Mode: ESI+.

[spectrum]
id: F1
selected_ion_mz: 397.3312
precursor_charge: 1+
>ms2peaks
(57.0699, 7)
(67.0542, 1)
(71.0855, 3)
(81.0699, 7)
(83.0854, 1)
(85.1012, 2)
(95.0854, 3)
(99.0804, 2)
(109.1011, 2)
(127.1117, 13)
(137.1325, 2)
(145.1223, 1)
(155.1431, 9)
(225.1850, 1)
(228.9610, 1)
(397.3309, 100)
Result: Composition C24H45O4+; not identified further. May be an in-source fragment. Elutes at 12.6 min. CE 23.
Peak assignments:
- 397.3309 precursor
- 225.1850 C14H25O2+
- 155.1431 C10H19O+
- 145.1223 C8H17O2+
- 137.1325 C10H17+
- 127.1117 C8H15O+
- 109.1011 C8H13+
- 99.0804 C6H11O+
- 95.0854 C7H11+
- 85.1012 C6H13+
- 83.0854 C6H11+
- 81.0699 C6H9+
- 71.0855 C5H11+
- 67.0542 C5H7+
- 57.0699 C4H9+

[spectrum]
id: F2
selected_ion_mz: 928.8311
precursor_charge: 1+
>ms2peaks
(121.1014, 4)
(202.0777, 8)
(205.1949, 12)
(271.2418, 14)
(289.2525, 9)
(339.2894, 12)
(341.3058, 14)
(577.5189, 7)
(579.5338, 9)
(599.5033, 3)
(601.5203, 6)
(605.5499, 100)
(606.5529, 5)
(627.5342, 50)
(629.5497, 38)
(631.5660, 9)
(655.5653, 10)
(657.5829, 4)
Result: [M+NH4]+ of TG 56:4, C59H106O6 (rule-based lipid annotation). Elutes at 12.7 min. CE 23.
Peak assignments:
- 655.5653 C43H75O4+
- 631.5660 C41H75O4+
- 629.5497 C41H73O4+
- 627.5342 C41H71O4+
- 605.5499 C39H73O4+
- 601.5203 C39H69O4+
- 579.5338 C37H71O4+
- 577.5189 C37H69O4+
- 341.3058 C21H41O3+
- 339.2894 C21H39O3+
- 289.2525 C20H33O+
- 271.2418 C20H31+
- 205.1949 C15H25+
- 121.1014 C9H13+

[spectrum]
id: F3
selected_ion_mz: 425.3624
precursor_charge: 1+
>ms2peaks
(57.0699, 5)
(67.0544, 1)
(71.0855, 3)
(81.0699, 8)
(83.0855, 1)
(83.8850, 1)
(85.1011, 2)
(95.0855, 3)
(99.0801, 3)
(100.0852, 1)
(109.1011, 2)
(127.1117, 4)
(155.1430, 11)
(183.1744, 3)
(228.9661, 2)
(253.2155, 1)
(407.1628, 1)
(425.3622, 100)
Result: Composition C26H49O4+; not identified further. May be an in-source fragment. Elutes at 12.7 min. CE 23.
Peak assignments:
- 425.3622 precursor
- 253.2155 C16H29O2+
- 183.1744 C12H23O+
- 155.1430 C10H19O+
- 127.1117 C8H15O+
- 109.1011 C8H13+
- 99.0801 C6H11O+
- 95.0855 C7H11+
- 85.1011 C6H13+
- 83.0855 C6H11+
- 81.0699 C6H9+
- 71.0855 C5H11+
- 67.0544 C5H7+
- 57.0699 C4H9+

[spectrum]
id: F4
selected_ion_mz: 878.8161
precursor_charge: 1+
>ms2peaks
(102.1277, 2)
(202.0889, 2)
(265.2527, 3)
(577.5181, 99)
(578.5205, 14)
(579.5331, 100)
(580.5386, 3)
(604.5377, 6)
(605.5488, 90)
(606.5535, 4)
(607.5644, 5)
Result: Lipid: TG 52:1 (C55H104O6, [M+NH4]+). Only the total of carbons and double bonds is known. Elutes at 12.7 min. CE 23.
Peak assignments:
- 607.5644 C39H75O4+
- 605.5488 C39H73O4+
- 579.5331 C37H71O4+
- 577.5181 C37H69O4+

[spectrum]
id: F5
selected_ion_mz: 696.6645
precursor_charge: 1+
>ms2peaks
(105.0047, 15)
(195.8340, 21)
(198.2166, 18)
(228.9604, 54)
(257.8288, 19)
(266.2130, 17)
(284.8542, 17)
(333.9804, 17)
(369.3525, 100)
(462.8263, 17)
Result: Lipid: CE 20:1 (C47H82O2, [M+NH4]+). Double-bond position and branching are not determined. Elutes at 12.7 min. CE 23.
Peak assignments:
- 369.3525 C27H45+

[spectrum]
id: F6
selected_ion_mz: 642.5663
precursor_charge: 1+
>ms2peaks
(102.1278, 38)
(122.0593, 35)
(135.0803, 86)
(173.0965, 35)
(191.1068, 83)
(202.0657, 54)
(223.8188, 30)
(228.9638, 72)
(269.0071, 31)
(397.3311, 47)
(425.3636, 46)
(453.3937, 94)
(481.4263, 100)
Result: Composition C38H76NO6+; not identified further. Class: Glycerolipids. Elutes at 12.8 min. CE 23.
Peak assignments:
- 481.4263 C30H57O4+
- 453.3937 C28H53O4+
- 425.3636 C26H49O4+
- 397.3311 C24H45O4+
- 191.1068 C12H15O2+
- 173.0965 C12H13O+
- 135.0803 C9H11O+

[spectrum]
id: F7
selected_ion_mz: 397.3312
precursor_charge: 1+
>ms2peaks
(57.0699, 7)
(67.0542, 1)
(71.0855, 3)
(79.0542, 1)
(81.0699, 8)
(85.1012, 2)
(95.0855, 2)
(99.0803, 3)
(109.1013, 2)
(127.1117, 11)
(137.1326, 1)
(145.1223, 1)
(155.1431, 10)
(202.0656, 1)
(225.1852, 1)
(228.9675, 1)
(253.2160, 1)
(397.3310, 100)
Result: Composition C24H45O4+; not identified further. May be an in-source fragment. Elutes at 12.8 min. CE 23.
Peak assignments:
- 397.3310 precursor
- 253.2160 C16H29O2+
- 225.1852 C14H25O2+
- 155.1431 C10H19O+
- 145.1223 C8H17O2+
- 137.1326 C10H17+
- 127.1117 C8H15O+
- 109.1013 C8H13+
- 99.0803 C6H11O+
- 95.0855 C7H11+
- 85.1012 C6H13+
- 81.0699 C6H9+
- 79.0542 C6H7+
- 71.0855 C5H11+
- 67.0542 C5H7+
- 57.0699 C4H9+

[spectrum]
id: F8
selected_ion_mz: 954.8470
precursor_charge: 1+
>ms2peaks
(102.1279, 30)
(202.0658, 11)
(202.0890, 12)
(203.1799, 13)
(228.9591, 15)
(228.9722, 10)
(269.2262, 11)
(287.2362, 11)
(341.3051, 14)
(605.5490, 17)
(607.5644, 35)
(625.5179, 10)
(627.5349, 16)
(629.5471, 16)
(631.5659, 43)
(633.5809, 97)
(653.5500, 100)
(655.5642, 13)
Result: Composition C61H112NO6+; not identified further. Elutes at 12.8 min. CE 23.
Peak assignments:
- 655.5642 C43H75O4+
- 653.5500 C43H73O4+
- 633.5809 C41H77O4+
- 631.5659 C41H75O4+
- 627.5349 C41H71O4+
- 625.5179 C41H69O4+
- 607.5644 C39H75O4+
- 605.5490 C39H73O4+
- 341.3051 C21H41O3+
- 287.2362 C20H31O+
- 269.2262 C20H29+
- 203.1799 C15H23+
- 202.0658 C15H8N+

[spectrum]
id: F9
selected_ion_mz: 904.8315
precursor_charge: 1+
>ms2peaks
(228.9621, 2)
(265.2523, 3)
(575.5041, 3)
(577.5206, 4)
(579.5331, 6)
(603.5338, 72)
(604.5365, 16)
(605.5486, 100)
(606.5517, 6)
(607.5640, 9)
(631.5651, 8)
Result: triacylglycerol; TG 54:2; C57H106O6; [M+NH4]+. Sum composition; the individual chains are not resolved. Elutes at 12.8 min. CE 23.
Peak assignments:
- 631.5651 C41H75O4+
- 607.5640 C39H75O4+
- 605.5486 C39H73O4+
- 603.5338 C39H71O4+
- 579.5331 C37H71O4+

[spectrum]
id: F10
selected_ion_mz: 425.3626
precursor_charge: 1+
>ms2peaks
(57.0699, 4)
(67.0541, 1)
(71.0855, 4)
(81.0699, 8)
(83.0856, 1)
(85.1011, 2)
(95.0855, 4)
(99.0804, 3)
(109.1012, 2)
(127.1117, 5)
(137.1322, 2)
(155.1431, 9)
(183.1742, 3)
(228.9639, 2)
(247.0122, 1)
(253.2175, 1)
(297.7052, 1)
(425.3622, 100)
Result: Composition C26H49O4+; not identified further. May be an in-source fragment. Elutes at 12.9 min. CE 23.
Peak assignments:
- 425.3622 precursor
- 183.1742 C12H23O+
- 155.1431 C10H19O+
- 137.1322 C10H17+
- 127.1117 C8H15O+
- 109.1012 C8H13+
- 99.0804 C6H11O+
- 95.0855 C7H11+
- 85.1011 C6H13+
- 83.0856 C6H11+
- 81.0699 C6H9+
- 71.0855 C5H11+
- 67.0541 C5H7+
- 57.0699 C4H9+

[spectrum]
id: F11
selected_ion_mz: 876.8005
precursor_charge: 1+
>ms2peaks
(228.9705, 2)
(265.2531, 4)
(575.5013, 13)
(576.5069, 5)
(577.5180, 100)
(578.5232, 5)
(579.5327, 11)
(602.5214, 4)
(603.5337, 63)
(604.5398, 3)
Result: [M+NH4]+ of TG 52:2, C55H102O6 (rule-based lipid annotation). Only the total of carbons and double bonds is known. Elutes at 13.0 min. CE 23.
Peak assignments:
- 603.5337 C39H71O4+
- 579.5327 C37H71O4+
- 577.5180 C37H69O4+
- 575.5013 C37H67O4+

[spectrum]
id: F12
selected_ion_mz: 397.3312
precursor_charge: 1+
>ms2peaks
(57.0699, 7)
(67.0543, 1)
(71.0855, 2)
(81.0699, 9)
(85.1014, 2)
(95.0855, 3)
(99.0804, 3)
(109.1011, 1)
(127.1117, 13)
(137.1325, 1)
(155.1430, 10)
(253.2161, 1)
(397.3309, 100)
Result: Composition C24H45O4+; not identified further. Class: Fatty Acyls. May be an in-source fragment. Elutes at 13.0 min. CE 23.
Peak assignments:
- 397.3309 precursor
- 253.2161 C16H29O2+
- 155.1430 C10H19O+
- 137.1325 C10H17+
- 127.1117 C8H15O+
- 109.1011 C8H13+
- 99.0804 C6H11O+
- 95.0855 C7H11+
- 85.1014 C6H13+
- 81.0699 C6H9+
- 71.0855 C5H11+
- 67.0543 C5H7+
- 57.0699 C4H9+

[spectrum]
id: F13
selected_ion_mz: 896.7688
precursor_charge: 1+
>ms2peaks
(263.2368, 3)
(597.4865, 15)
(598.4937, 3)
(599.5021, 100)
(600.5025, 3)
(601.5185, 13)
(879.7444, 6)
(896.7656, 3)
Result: triacylglycerol; TG 54:6; C57H98O6; [M+NH4]+. Elutes at 13.0 min. CE 23.
Peak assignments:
- 896.7656 precursor
- 879.7444 C57H99O6+
- 601.5185 C39H69O4+
- 599.5021 C39H67O4+
- 597.4865 C39H65O4+

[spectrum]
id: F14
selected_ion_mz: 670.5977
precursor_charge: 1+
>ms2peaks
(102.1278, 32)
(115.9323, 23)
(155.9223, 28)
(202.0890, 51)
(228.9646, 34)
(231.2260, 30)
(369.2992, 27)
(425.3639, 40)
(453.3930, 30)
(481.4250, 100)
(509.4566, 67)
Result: Composition C40H80NO6+; not identified further. Elutes at 13.0 min. CE 23.
Peak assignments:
- 509.4566 C32H61O4+
- 481.4250 C30H57O4+
- 453.3930 C28H53O4+
- 369.2992 C22H41O4+

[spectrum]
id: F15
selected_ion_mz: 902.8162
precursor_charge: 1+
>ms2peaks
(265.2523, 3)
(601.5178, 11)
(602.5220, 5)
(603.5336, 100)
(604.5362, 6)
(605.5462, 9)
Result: Lipid: TG 54:3 (C57H104O6, [M+NH4]+). Elutes at 13.1 min. CE 23.
Peak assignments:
- 603.5336 C39H71O4+
- 601.5178 C39H69O4+

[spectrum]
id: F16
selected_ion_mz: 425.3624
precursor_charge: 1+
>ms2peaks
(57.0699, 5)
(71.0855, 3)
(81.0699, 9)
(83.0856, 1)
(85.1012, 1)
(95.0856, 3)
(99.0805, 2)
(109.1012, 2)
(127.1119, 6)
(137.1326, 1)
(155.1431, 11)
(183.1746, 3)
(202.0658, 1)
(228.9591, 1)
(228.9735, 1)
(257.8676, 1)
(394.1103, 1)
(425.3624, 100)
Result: Composition C26H49O4+; not identified further. May be an in-source fragment. Elutes at 13.1 min. CE 23.
Peak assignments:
- 425.3624 precursor
- 183.1746 C12H23O+
- 155.1431 C10H19O+
- 137.1326 C10H17+
- 127.1119 C8H15O+
- 109.1012 C8H13+
- 99.0805 C6H11O+
- 95.0856 C7H11+
- 85.1012 C6H13+
- 83.0856 C6H11+
- 81.0699 C6H9+
- 71.0855 C5H11+
- 57.0699 C4H9+

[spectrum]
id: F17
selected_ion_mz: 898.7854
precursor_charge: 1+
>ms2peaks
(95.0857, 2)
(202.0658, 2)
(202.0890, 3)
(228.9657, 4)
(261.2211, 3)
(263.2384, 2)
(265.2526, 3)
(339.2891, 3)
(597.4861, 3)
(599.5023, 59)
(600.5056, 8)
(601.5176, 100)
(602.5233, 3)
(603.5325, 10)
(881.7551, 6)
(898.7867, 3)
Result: C57H104NO6+; most likely C57H100O6 as [M+NH4]+. No structure assigned. Class: Glycerolipids. Elutes at 13.1 min. CE 23.
Peak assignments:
- 898.7867 precursor
- 603.5325 C39H71O4+
- 601.5176 C39H69O4+
- 599.5023 C39H67O4+

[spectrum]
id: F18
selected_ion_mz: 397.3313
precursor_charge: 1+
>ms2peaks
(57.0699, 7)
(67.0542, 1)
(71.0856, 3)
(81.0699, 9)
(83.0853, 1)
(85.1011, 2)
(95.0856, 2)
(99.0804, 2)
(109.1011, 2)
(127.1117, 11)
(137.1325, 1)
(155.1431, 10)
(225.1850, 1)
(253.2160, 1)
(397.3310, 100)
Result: Composition C24H45O4+; not identified further. Class: Fatty Acyls. May be an in-source fragment. Elutes at 13.2 min. CE 23.
Peak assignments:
- 397.3310 precursor
- 253.2160 C16H29O2+
- 225.1850 C14H25O2+
- 155.1431 C10H19O+
- 137.1325 C10H17+
- 127.1117 C8H15O+
- 109.1011 C8H13+
- 99.0804 C6H11O+
- 95.0856 C7H11+
- 85.1011 C6H13+
- 83.0853 C6H11+
- 81.0699 C6H9+
- 71.0856 C5H11+
- 67.0542 C5H7+
- 57.0699 C4H9+

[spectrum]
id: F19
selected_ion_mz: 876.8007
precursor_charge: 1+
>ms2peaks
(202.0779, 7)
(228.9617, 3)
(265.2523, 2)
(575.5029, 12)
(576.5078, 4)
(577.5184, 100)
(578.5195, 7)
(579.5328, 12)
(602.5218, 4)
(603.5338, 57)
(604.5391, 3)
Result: [M+NH4]+ of TG 52:2, C55H102O6 (rule-based lipid annotation). Sum composition; the individual chains are not resolved. Elutes at 13.2 min. CE 23.
Peak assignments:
- 603.5338 C39H71O4+
- 579.5328 C37H71O4+
- 577.5184 C37H69O4+
- 575.5029 C37H67O4+

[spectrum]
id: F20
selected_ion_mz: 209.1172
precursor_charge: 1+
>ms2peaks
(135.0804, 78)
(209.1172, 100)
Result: Composition C12H17O3+; not identified further. Elutes at 13.2 min. CE 23.
Peak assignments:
- 209.1172 precursor
- 135.0804 C9H11O+

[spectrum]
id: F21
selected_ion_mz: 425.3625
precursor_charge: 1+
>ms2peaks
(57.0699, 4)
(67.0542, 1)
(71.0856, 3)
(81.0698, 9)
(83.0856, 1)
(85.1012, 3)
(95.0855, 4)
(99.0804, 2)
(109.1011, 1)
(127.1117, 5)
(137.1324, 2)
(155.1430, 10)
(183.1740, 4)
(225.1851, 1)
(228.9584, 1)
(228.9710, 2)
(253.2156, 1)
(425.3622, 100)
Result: Composition C26H49O4+; not identified further. May be an in-source fragment. Elutes at 13.3 min. CE 23.
Peak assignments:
- 425.3622 precursor
- 253.2156 C16H29O2+
- 225.1851 C14H25O2+
- 183.1740 C12H23O+
- 155.1430 C10H19O+
- 137.1324 C10H17+
- 127.1117 C8H15O+
- 109.1011 C8H13+
- 99.0804 C6H11O+
- 95.0855 C7H11+
- 85.1012 C6H13+
- 83.0856 C6H11+
- 81.0698 C6H9+
- 71.0856 C5H11+
- 67.0542 C5H7+
- 57.0699 C4H9+

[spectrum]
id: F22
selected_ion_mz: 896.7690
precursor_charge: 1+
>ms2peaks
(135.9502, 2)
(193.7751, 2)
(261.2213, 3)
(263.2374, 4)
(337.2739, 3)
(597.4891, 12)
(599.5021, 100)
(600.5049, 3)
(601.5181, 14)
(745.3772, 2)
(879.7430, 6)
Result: triacylglycerol; TG 54:6; C57H98O6; [M+NH4]+. Elutes at 13.3 min. CE 23.
Peak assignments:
- 879.7430 C57H99O6+
- 601.5181 C39H69O4+
- 599.5021 C39H67O4+
- 597.4891 C39H65O4+
- 263.2374 C18H31O+

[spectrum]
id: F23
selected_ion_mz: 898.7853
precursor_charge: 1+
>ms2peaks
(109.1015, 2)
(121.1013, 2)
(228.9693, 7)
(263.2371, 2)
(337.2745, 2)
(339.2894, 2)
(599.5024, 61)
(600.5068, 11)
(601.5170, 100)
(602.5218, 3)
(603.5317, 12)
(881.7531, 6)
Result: Lipid: TG 54:5 (C57H100O6, [M+NH4]+). Only the total of carbons and double bonds is known. Elutes at 13.3 min. CE 23.
Peak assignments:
- 601.5170 C39H69O4+
- 599.5024 C39H67O4+

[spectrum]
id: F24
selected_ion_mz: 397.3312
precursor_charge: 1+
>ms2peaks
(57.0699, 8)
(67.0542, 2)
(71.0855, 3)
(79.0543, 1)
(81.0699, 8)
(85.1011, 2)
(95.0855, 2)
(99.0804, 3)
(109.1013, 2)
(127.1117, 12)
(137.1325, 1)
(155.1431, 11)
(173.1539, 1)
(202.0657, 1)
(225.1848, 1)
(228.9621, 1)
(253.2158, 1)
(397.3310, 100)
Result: Composition C24H45O4+; not identified further. May be an in-source fragment. Elutes at 13.3 min. CE 23.
Peak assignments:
- 397.3310 precursor
- 253.2158 C16H29O2+
- 225.1848 C14H25O2+
- 173.1539 C10H21O2+
- 155.1431 C10H19O+
- 137.1325 C10H17+
- 127.1117 C8H15O+
- 109.1013 C8H13+
- 99.0804 C6H11O+
- 95.0855 C7H11+
- 85.1011 C6H13+
- 81.0699 C6H9+
- 79.0543 C6H7+
- 71.0855 C5H11+
- 67.0542 C5H7+
- 57.0699 C4H9+

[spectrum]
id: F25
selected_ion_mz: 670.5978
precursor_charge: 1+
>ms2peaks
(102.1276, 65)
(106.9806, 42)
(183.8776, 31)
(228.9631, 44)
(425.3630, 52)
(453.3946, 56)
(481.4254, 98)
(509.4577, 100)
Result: Composition C40H80NO6+; not identified further. Class: Glycerolipids. Elutes at 13.4 min. CE 23.
Peak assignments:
- 509.4577 C32H61O4+
- 481.4254 C30H57O4+
- 453.3946 C28H53O4+
- 425.3630 C26H49O4+

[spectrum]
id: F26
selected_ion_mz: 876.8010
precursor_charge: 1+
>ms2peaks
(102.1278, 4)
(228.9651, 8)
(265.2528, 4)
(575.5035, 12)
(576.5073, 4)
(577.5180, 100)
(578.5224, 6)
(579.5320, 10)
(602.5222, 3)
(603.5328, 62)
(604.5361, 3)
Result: Lipid: TG 52:2 (C55H102O6, [M+NH4]+). Elutes at 13.4 min. CE 23.
Peak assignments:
- 603.5328 C39H71O4+
- 577.5180 C37H69O4+
- 575.5035 C37H67O4+

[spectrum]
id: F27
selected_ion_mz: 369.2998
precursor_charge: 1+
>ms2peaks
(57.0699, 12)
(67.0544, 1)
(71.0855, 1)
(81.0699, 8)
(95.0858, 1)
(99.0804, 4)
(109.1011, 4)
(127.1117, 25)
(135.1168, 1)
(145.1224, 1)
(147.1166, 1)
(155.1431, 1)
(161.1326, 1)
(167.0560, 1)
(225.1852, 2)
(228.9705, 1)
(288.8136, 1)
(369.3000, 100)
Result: Composition C22H41O4+; not identified further. May be an in-source fragment. Elutes at 13.4 min. CE 23.
Peak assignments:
- 369.3000 precursor
- 225.1852 C14H25O2+
- 161.1326 C12H17+
- 155.1431 C10H19O+
- 127.1117 C8H15O+
- 109.1011 C8H13+
- 99.0804 C6H11O+
- 81.0699 C6H9+
- 71.0855 C5H11+
- 57.0699 C4H9+

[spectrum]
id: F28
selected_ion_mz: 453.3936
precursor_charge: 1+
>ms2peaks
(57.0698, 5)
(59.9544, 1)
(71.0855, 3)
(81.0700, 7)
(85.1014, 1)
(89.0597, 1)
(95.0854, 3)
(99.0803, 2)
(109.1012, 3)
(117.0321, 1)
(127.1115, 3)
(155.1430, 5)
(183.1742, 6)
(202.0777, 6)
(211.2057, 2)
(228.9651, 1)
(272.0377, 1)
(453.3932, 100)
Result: Composition C28H53O4+; not identified further. May be an in-source fragment. Elutes at 13.4 min. CE 23.
Peak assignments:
- 453.3932 precursor
- 211.2057 C14H27O+
- 183.1742 C12H23O+
- 155.1430 C10H19O+
- 127.1115 C8H15O+
- 109.1012 C8H13+
- 99.0803 C6H11O+
- 95.0854 C7H11+
- 85.1014 C6H13+
- 81.0700 C6H9+
- 71.0855 C5H11+
- 57.0698 C4H9+

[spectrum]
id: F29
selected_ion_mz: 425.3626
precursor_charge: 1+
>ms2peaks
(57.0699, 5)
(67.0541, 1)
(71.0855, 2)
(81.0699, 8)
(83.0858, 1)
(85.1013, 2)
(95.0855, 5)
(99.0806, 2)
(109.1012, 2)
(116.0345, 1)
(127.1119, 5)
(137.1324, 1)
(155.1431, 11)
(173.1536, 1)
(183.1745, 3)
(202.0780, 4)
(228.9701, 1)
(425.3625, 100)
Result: Composition C26H49O4+; not identified further. May be an in-source fragment. Elutes at 13.4 min. CE 23.
Peak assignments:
- 425.3625 precursor
- 183.1745 C12H23O+
- 173.1536 C10H21O2+
- 155.1431 C10H19O+
- 137.1324 C10H17+
- 127.1119 C8H15O+
- 109.1012 C8H13+
- 99.0806 C6H11O+
- 95.0855 C7H11+
- 85.1013 C6H13+
- 83.0858 C6H11+
- 81.0699 C6H9+
- 71.0855 C5H11+
- 67.0541 C5H7+
- 57.0699 C4H9+

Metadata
Organism or sample type: Homo sapiens
Acquired on: Thermo Orbitrap Exploris 240
Preparation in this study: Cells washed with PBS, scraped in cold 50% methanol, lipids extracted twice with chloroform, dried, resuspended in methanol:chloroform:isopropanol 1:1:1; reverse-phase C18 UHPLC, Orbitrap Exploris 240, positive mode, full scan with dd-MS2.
Material: cultured fibroblast cells
Treatment: HCMV infection (TB40/E-GFP)
Time: 24 hours post infection
Strain: HFF-hTERT fibroblasts
Study: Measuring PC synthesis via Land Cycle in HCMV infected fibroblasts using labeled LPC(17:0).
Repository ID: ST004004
